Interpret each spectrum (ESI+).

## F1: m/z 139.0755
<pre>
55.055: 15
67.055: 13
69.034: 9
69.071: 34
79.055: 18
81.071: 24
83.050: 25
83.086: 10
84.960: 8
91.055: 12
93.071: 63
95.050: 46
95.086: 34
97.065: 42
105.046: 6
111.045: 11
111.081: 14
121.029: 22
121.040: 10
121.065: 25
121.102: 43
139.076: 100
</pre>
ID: Ion C8H11O2+, likely [M+H]+ of C8H10O2; structure open. Observed at 12.3 min.
Peaks:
- m/z 139.076 C8H11O2+ (precursor)
- m/z 121.065 C8H9O+
- m/z 111.081 C7H11O+
- m/z 111.045 C6H7O2+
- m/z 97.065 C6H9O+
- m/z 95.086 C7H11+
- m/z 95.050 C6H7O+
- m/z 93.071 C7H9+
- m/z 91.055 C7H7+
- m/z 83.086 C6H11+
- m/z 83.050 C5H7O+
- m/z 81.071 C6H9+
- m/z 79.055 C6H7+
- m/z 69.071 C5H9+
- m/z 69.034 C4H5O+
- m/z 67.055 C5H7+
- m/z 55.055 C4H7+

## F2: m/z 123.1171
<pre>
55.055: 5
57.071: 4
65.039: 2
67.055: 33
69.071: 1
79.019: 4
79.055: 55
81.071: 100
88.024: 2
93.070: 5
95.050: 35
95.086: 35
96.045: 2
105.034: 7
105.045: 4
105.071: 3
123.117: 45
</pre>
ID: The ion is C9H15+. Observed at 12.3 min.
Peaks:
- m/z 123.117 C9H15+ (precursor)
- m/z 95.086 C7H11+
- m/z 93.070 C7H9+
- m/z 81.071 C6H9+
- m/z 79.055 C6H7+
- m/z 67.055 C5H7+
- m/z 57.071 C4H9+
- m/z 55.055 C4H7+

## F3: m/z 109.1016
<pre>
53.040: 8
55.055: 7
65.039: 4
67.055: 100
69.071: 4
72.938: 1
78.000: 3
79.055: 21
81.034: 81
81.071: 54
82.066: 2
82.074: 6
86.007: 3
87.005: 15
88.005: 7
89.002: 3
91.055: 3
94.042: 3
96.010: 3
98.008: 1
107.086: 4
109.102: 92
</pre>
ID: The ion is C8H13+. Observed at 12.3 min.
Peaks:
- m/z 109.102 C8H13+ (precursor)
- m/z 81.071 C6H9+
- m/z 79.055 C6H7+
- m/z 69.071 C5H9+
- m/z 67.055 C5H7+
- m/z 55.055 C4H7+
- m/z 53.040 C4H5+

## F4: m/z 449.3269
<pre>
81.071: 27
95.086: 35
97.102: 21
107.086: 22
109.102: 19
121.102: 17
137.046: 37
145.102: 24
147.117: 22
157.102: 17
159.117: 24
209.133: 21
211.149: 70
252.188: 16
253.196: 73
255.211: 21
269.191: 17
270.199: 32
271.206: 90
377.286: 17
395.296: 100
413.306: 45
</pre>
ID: The ion is C27H45O5+. Class: Steroids and steroid derivatives. Observed at 12.3 min.
Chance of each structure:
- CC(CCCC(C)C1C(O)CC2C3C(O)CC4CC(O)CCC4(C)C3CC(O)C21C)C(=O)O as [M+H-H2O]+ (0.15)
- 7beta,12alpha-Dihydroxy-3-oxo-5beta-cholestan-26-oic acid, CC(CCCC(C)C1CCC2C3C(O)CC4CC(=O)CCC4(C)C3CC(O)C12C)C(=O)O as [M+H]+ (0.07)
- other (0.78)
Peaks:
- m/z 413.306 C27H41O3+
- m/z 395.296 C27H39O2+
- m/z 377.286 C27H37O+
- m/z 271.206 C19H27O+
- m/z 270.199 C19H26O+•
- m/z 255.211 C19H27+
- m/z 211.149 C16H19+
- m/z 209.133 C16H17+
- m/z 159.117 C12H15+
- m/z 157.102 C12H13+
- m/z 147.117 C11H15+
- m/z 145.102 C11H13+
- m/z 121.102 C9H13+
- m/z 109.102 C8H13+
- m/z 107.086 C8H11+
- m/z 97.102 C7H13+
- m/z 95.086 C7H11+
- m/z 81.071 C6H9+

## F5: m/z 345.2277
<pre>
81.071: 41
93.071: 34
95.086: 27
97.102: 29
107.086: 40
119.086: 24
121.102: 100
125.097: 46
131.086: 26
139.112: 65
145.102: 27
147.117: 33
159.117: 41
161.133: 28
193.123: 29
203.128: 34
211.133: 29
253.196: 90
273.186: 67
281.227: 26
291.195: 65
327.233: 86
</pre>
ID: The ion is C18H33O6+. This ion alone may not settle the call. Observed at 12.2 min.
Peaks:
- m/z 291.195 C18H27O3+
- m/z 273.186 C18H25O2+
- m/z 203.128 C10H19O4+
- m/z 161.133 C12H17+
- m/z 159.117 C12H15+
- m/z 147.117 C11H15+
- m/z 145.102 C11H13+
- m/z 139.112 C9H15O+
- m/z 131.086 C10H11+
- m/z 125.097 C8H13O+
- m/z 121.102 C9H13+
- m/z 119.086 C9H11+
- m/z 107.086 C8H11+
- m/z 97.102 C7H13+
- m/z 95.086 C7H11+
- m/z 93.071 C7H9+
- m/z 81.071 C6H9+

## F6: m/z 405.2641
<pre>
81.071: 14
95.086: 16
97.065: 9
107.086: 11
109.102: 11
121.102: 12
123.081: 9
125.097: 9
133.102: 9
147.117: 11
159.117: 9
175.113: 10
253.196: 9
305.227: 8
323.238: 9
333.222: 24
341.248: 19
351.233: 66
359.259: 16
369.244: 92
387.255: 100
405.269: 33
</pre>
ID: Ion C24H37O5+, likely [M+H]+ of C24H36O5; structure open. Class: Steroids and steroid derivatives. Observed at 12.2 min.
Peaks:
- m/z 405.269 C24H37O5+ (precursor)
- m/z 387.255 C24H35O4+
- m/z 369.244 C24H33O3+
- m/z 359.259 C23H35O3+
- m/z 351.233 C24H31O2+
- m/z 341.248 C23H33O2+
- m/z 333.222 C24H29O+
- m/z 323.238 C23H31O+
- m/z 305.227 C23H29+
- m/z 253.196 C19H25+
- m/z 175.113 C12H15O+
- m/z 159.117 C12H15+
- m/z 147.117 C11H15+
- m/z 133.102 C10H13+
- m/z 125.097 C8H13O+
- m/z 123.081 C8H11O+
- m/z 121.102 C9H13+
- m/z 109.102 C8H13+
- m/z 107.086 C8H11+
- m/z 97.065 C6H9O+
- m/z 95.086 C7H11+
- m/z 81.071 C6H9+

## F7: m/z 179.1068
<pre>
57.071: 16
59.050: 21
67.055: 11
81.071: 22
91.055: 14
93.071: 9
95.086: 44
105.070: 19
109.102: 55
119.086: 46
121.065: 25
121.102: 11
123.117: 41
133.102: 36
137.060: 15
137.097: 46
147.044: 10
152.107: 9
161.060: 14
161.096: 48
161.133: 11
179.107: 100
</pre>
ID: The ion is C11H15O2+. Observed at 12.3 min.
Peaks:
- m/z 179.107 C11H15O2+ (precursor)
- m/z 161.096 C11H13O+
- m/z 137.097 C9H13O+
- m/z 137.060 C8H9O2+
- m/z 133.102 C10H13+
- m/z 123.117 C9H15+
- m/z 121.102 C9H13+
- m/z 121.065 C8H9O+
- m/z 119.086 C9H11+
- m/z 109.102 C8H13+
- m/z 105.070 C8H9+
- m/z 95.086 C7H11+
- m/z 93.071 C7H9+
- m/z 91.055 C7H7+
- m/z 81.071 C6H9+
- m/z 67.055 C5H7+
- m/z 59.050 C3H7O+
- m/z 57.071 C4H9+

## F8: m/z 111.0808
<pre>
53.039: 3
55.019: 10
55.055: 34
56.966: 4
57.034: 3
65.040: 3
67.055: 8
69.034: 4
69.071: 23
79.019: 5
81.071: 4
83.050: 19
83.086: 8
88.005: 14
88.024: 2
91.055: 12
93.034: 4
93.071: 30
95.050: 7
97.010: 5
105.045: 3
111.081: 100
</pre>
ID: The ion is C7H11O+. Observed at 12.2 min.
Peaks:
- m/z 111.081 C7H11O+ (precursor)
- m/z 95.050 C6H7O+
- m/z 93.071 C7H9+
- m/z 83.086 C6H11+
- m/z 83.050 C5H7O+
- m/z 81.071 C6H9+
- m/z 69.071 C5H9+
- m/z 69.034 C4H5O+
- m/z 67.055 C5H7+
- m/z 65.040 C5H5+
- m/z 57.034 C3H5O+
- m/z 55.055 C4H7+
- m/z 55.019 C3H3O+
- m/z 53.039 C4H5+

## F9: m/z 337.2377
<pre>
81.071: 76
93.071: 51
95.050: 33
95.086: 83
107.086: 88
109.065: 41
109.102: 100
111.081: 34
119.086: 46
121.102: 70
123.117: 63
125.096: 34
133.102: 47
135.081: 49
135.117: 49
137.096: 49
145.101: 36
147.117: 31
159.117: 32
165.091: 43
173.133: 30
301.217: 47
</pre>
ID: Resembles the [M+H-2H2O]+ spectrum of FA 18:2;O3 (m/z 293.2111); the precursor differs by +C2H4O. (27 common, 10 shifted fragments) Ion formula C20H33O4+. The scaffold is a hypothesis. Observed at 12.2 min.
Peaks:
- m/z 301.217 C20H29O2+
- m/z 173.133 C13H17+
- m/z 165.091 C10H13O2+
- m/z 159.117 C12H15+
- m/z 147.117 C11H15+
- m/z 145.101 C11H13+
- m/z 137.096 C9H13O+
- m/z 135.117 C10H15+
- m/z 135.081 C9H11O+
- m/z 133.102 C10H13+
- m/z 125.096 C8H13O+
- m/z 123.117 C9H15+
- m/z 121.102 C9H13+
- m/z 119.086 C9H11+
- m/z 111.081 C7H11O+
- m/z 109.102 C8H13+
- m/z 109.065 C7H9O+
- m/z 107.086 C8H11+
- m/z 95.086 C7H11+
- m/z 95.050 C6H7O+
- m/z 93.071 C7H9+
- m/z 81.071 C6H9+

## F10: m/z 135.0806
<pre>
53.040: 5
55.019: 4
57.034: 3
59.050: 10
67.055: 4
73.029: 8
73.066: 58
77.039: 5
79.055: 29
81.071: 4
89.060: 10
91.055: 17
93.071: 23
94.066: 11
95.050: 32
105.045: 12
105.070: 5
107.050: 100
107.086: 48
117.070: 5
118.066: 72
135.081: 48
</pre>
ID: The ion is C9H11O+. Observed at 12.3 min.
Peaks:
- m/z 135.081 C9H11O+ (precursor)
- m/z 117.070 C9H9+
- m/z 107.086 C8H11+
- m/z 107.050 C7H7O+
- m/z 105.070 C8H9+
- m/z 95.050 C6H7O+
- m/z 93.071 C7H9+
- m/z 91.055 C7H7+
- m/z 79.055 C6H7+
- m/z 77.039 C6H5+
- m/z 59.050 C3H7O+
- m/z 53.040 C4H5+

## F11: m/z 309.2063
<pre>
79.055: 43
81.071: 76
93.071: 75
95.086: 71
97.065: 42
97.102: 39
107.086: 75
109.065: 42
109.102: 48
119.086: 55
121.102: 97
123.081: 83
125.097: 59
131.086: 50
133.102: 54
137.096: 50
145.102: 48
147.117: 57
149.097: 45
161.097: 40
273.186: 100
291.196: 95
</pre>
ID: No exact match. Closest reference: FA 18:2;O3 ([M+H-H2O]+ 311.2217), shifted by -2.0157 (-H2). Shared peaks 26, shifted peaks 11. Ion formula C18H29O4+. The link is tentative. Observed at 12.2 min.
Peaks:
- m/z 291.196 C18H27O3+
- m/z 273.186 C18H25O2+
- m/z 161.097 C11H13O+
- m/z 149.097 C10H13O+
- m/z 147.117 C11H15+
- m/z 145.102 C11H13+
- m/z 137.096 C9H13O+
- m/z 133.102 C10H13+
- m/z 131.086 C10H11+
- m/z 125.097 C8H13O+
- m/z 123.081 C8H11O+
- m/z 121.102 C9H13+
- m/z 119.086 C9H11+
- m/z 109.102 C8H13+
- m/z 109.065 C7H9O+
- m/z 107.086 C8H11+
- m/z 97.102 C7H13+
- m/z 97.065 C6H9O+
- m/z 95.086 C7H11+
- m/z 93.071 C7H9+
- m/z 81.071 C6H9+
- m/z 79.055 C6H7+

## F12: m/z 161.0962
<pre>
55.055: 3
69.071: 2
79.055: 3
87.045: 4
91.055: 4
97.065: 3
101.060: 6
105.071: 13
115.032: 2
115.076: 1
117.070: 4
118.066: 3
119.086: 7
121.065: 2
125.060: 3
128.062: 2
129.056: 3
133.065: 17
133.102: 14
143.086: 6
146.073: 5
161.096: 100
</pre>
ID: The ion is C11H13O+. Observed at 12.3 min.
Peaks:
- m/z 161.096 C11H13O+ (precursor)
- m/z 146.073 C10H10O+•
- m/z 143.086 C11H11+
- m/z 133.102 C10H13+
- m/z 133.065 C9H9O+
- m/z 128.062 C10H8+•
- m/z 121.065 C8H9O+
- m/z 119.086 C9H11+
- m/z 117.070 C9H9+
- m/z 105.071 C8H9+
- m/z 97.065 C6H9O+
- m/z 91.055 C7H7+
- m/z 79.055 C6H7+
- m/z 69.071 C5H9+
- m/z 55.055 C4H7+

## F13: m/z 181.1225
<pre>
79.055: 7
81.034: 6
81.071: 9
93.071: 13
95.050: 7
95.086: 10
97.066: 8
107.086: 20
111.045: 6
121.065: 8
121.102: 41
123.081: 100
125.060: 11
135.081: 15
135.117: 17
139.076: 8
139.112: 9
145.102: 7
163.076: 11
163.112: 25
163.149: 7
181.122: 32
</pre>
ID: The ion is C11H17O2+. Observed at 12.3 min.
Peaks:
- m/z 181.122 C11H17O2+ (precursor)
- m/z 163.112 C11H15O+
- m/z 145.102 C11H13+
- m/z 139.112 C9H15O+
- m/z 139.076 C8H11O2+
- m/z 135.117 C10H15+
- m/z 135.081 C9H11O+
- m/z 125.060 C7H9O2+
- m/z 123.081 C8H11O+
- m/z 121.102 C9H13+
- m/z 121.065 C8H9O+
- m/z 111.045 C6H7O2+
- m/z 107.086 C8H11+
- m/z 97.066 C6H9O+
- m/z 95.086 C7H11+
- m/z 95.050 C6H7O+
- m/z 93.071 C7H9+
- m/z 81.071 C6H9+
- m/z 81.034 C5H5O+
- m/z 79.055 C6H7+

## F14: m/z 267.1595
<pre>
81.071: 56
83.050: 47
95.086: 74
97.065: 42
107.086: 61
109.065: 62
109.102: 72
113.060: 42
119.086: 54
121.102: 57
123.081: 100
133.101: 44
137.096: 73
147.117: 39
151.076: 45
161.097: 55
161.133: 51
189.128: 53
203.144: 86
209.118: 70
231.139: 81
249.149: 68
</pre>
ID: The ion is C15H23O4+. Observed at 12.3 min.
Peaks:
- m/z 249.149 C15H21O3+
- m/z 231.139 C15H19O2+
- m/z 209.118 C12H17O3+
- m/z 203.144 C14H19O+
- m/z 189.128 C13H17O+
- m/z 161.133 C12H17+
- m/z 161.097 C11H13O+
- m/z 151.076 C9H11O2+
- m/z 147.117 C11H15+
- m/z 137.096 C9H13O+
- m/z 133.101 C10H13+
- m/z 123.081 C8H11O+
- m/z 121.102 C9H13+
- m/z 119.086 C9H11+
- m/z 113.060 C6H9O2+
- m/z 109.102 C8H13+
- m/z 109.065 C7H9O+
- m/z 107.086 C8H11+
- m/z 97.065 C6H9O+
- m/z 95.086 C7H11+
- m/z 83.050 C5H7O+
- m/z 81.071 C6H9+

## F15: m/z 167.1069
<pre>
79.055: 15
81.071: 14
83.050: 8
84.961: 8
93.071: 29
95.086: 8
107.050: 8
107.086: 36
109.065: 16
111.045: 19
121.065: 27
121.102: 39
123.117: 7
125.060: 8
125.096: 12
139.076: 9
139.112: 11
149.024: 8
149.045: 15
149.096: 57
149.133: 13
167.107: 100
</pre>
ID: The ion is C10H15O2+. Observed at 12.3 min.
Peaks:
- m/z 167.107 C10H15O2+ (precursor)
- m/z 149.096 C10H13O+
- m/z 139.112 C9H15O+
- m/z 139.076 C8H11O2+
- m/z 125.096 C8H13O+
- m/z 125.060 C7H9O2+
- m/z 123.117 C9H15+
- m/z 121.102 C9H13+
- m/z 121.065 C8H9O+
- m/z 111.045 C6H7O2+
- m/z 109.065 C7H9O+
- m/z 107.086 C8H11+
- m/z 107.050 C7H7O+
- m/z 95.086 C7H11+
- m/z 93.071 C7H9+
- m/z 83.050 C5H7O+
- m/z 81.071 C6H9+
- m/z 79.055 C6H7+

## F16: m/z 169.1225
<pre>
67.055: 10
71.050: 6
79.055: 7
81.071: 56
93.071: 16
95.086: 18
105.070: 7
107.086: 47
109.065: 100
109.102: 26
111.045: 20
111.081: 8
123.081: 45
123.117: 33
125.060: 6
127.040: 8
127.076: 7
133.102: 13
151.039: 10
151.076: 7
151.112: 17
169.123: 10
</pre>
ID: The ion is C10H17O2+. Observed at 12.3 min.
Peaks:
- m/z 169.123 C10H17O2+ (precursor)
- m/z 151.112 C10H15O+
- m/z 133.102 C10H13+
- m/z 127.076 C7H11O2+
- m/z 125.060 C7H9O2+
- m/z 123.117 C9H15+
- m/z 123.081 C8H11O+
- m/z 111.081 C7H11O+
- m/z 111.045 C6H7O2+
- m/z 109.102 C8H13+
- m/z 109.065 C7H9O+
- m/z 107.086 C8H11+
- m/z 105.070 C8H9+
- m/z 95.086 C7H11+
- m/z 93.071 C7H9+
- m/z 81.071 C6H9+
- m/z 79.055 C6H7+
- m/z 71.050 C4H7O+
- m/z 67.055 C5H7+

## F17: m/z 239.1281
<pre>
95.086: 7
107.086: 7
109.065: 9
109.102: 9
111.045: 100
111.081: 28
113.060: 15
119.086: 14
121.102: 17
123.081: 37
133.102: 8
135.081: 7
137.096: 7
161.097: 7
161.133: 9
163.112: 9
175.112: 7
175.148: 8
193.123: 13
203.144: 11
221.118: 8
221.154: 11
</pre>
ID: The ion is C13H19O4+. Observed at 12.2 min.
Peaks:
- m/z 221.118 C13H17O3+
- m/z 193.123 C12H17O2+
- m/z 175.112 C12H15O+
- m/z 163.112 C11H15O+
- m/z 161.133 C12H17+
- m/z 161.097 C11H13O+
- m/z 137.096 C9H13O+
- m/z 135.081 C9H11O+
- m/z 133.102 C10H13+
- m/z 123.081 C8H11O+
- m/z 121.102 C9H13+
- m/z 119.086 C9H11+
- m/z 113.060 C6H9O2+
- m/z 111.081 C7H11O+
- m/z 111.045 C6H7O2+
- m/z 109.102 C8H13+
- m/z 109.065 C7H9O+
- m/z 107.086 C8H11+
- m/z 95.086 C7H11+

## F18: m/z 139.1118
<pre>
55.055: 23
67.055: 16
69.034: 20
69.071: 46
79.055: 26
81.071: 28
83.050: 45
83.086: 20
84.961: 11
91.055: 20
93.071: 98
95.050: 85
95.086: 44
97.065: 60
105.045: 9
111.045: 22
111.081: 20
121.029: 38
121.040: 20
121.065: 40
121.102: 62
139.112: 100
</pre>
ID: The ion is C9H15O+. Observed at 12.2 min.
Peaks:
- m/z 139.112 C9H15O+ (precursor)
- m/z 121.102 C9H13+
- m/z 111.081 C7H11O+
- m/z 97.065 C6H9O+
- m/z 95.086 C7H11+
- m/z 95.050 C6H7O+
- m/z 93.071 C7H9+
- m/z 91.055 C7H7+
- m/z 83.086 C6H11+
- m/z 83.050 C5H7O+
- m/z 81.071 C6H9+
- m/z 79.055 C6H7+
- m/z 69.071 C5H9+
- m/z 69.034 C4H5O+
- m/z 67.055 C5H7+
- m/z 55.055 C4H7+

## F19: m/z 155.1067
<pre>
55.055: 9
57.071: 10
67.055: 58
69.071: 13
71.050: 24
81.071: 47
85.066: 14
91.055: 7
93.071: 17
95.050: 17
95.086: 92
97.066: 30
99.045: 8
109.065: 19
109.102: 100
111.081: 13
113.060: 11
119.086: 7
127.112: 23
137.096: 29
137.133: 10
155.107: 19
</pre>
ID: The ion is C9H15O2+. Observed at 12.2 min.
Peaks:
- m/z 155.107 C9H15O2+ (precursor)
- m/z 137.096 C9H13O+
- m/z 127.112 C8H15O+
- m/z 119.086 C9H11+
- m/z 113.060 C6H9O2+
- m/z 111.081 C7H11O+
- m/z 109.102 C8H13+
- m/z 109.065 C7H9O+
- m/z 99.045 C5H7O2+
- m/z 97.066 C6H9O+
- m/z 95.086 C7H11+
- m/z 95.050 C6H7O+
- m/z 93.071 C7H9+
- m/z 91.055 C7H7+
- m/z 85.066 C5H9O+
- m/z 81.071 C6H9+
- m/z 71.050 C4H7O+
- m/z 69.071 C5H9+
- m/z 67.055 C5H7+
- m/z 57.071 C4H9+
- m/z 55.055 C4H7+

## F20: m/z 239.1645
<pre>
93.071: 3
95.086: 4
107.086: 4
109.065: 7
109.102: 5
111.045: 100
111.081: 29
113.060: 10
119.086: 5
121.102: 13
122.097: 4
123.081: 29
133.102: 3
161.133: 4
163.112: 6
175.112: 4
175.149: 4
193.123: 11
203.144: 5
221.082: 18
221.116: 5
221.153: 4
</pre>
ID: The ion is C14H23O3+. Observed at 12.3 min.
Peaks:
- m/z 203.144 C14H19O+
- m/z 193.123 C12H17O2+
- m/z 175.112 C12H15O+
- m/z 163.112 C11H15O+
- m/z 123.081 C8H11O+
- m/z 121.102 C9H13+
- m/z 119.086 C9H11+
- m/z 113.060 C6H9O2+
- m/z 111.081 C7H11O+
- m/z 111.045 C6H7O2+
- m/z 109.102 C8H13+
- m/z 109.065 C7H9O+

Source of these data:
Organism or sample type: Mus musculus
Acquired on: Q-Exactive
Study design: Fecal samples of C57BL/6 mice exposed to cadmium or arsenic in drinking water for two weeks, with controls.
Strain: C57BL/6
Material: feces
Time: 2 weeks exposure
Method: nanoLC Q-Exactive positive DDA
Medium: drinking water
Dataset: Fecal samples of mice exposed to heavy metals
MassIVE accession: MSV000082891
